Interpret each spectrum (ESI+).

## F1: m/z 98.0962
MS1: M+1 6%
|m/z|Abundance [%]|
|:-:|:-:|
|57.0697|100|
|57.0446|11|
Ion formula C6H12N+; adduct and structure open. Confidence 1.00. RT 58 s. Collision energy 50.
Fragment ions: m/z 57.0697 C4H9+ (loss of C2H3N)

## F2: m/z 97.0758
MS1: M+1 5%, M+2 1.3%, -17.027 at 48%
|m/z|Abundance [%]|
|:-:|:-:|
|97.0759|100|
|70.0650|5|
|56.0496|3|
Ion formula C5H9N2+; adduct and structure open. Confidence 1.00. RT 58 s. Collision energy 50.
Fragment ions: m/z 97.0759 precursor; m/z 70.0650 C4H8N+ (loss of HCN); m/z 56.0496 C3H6N+ (loss of C2H3N)

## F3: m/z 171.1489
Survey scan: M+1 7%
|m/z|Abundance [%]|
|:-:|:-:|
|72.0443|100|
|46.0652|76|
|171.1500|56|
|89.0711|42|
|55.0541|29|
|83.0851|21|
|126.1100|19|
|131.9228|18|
C9H18N2O, seen as [M+H]+; assigned to 3-Cyclohexyl-1,1-dimethylurea, CN(C)C(=O)NC1CCCCC1. Confidence 0.92. RT 59 s. Collision energy 50.
Possible structures for C9H18N2O [M+H]+ (probability): 3-Cyclohexyl-1,1-dimethylurea, CN(C)C(=O)NC1CCCCC1 (0.92); something else (0.08)
Fragment ions: m/z 171.1500 precursor; m/z 89.0711 C3H9N2O+ (loss of C6H10); m/z 83.0851 C6H11+ (loss of C3H8N2O); m/z 72.0443 C3H6NO+ (loss of C6H13N); m/z 55.0541 C4H7+; m/z 46.0652 C2H8N+

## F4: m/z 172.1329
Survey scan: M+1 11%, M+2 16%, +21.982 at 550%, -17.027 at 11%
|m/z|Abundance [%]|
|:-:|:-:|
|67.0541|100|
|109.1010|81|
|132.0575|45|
Ion formula C9H18NO2+; adduct and structure open. Confidence 1.00. RT 59 s. Collision energy 50.
Fragment ions: m/z 109.1010 C8H13+ (loss of CH5NO2); m/z 67.0541 C5H7+

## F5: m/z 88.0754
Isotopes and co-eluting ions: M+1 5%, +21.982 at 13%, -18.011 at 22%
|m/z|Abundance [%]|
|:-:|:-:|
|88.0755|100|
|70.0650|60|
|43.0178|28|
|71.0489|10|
Ion C4H10NO+, likely [M+H]+ of C4H9NO; structure open. Confidence 0.95. RT 60 s. Collision energy 50.
Possible structures for C4H9NO [M+H]+ (probability): 3-aminobutan-2-one, CC(=O)C(C)N (0.12); 4-iminobutan-2-ol, CC(O)CC=N (0.03); something else (0.85)
Fragment ions: m/z 88.0755 precursor; m/z 71.0489 C4H7O+ (loss of NH3); m/z 70.0650 C4H8N+ (loss of H2O); m/z 43.0178 C2H3O+ (loss of C2H7N)

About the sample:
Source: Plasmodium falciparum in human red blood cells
Instrument: Thermo Orbitrap Exploris 240
Sample metadata: time: 12 h; material: red blood cells; health: infected; strain: PfD7-GFP; dose: 41 µM; chromatography: HILIC; Atlantis Premier BEH Z-HILIC (100 x 2.1mm, 1.7um)
Title: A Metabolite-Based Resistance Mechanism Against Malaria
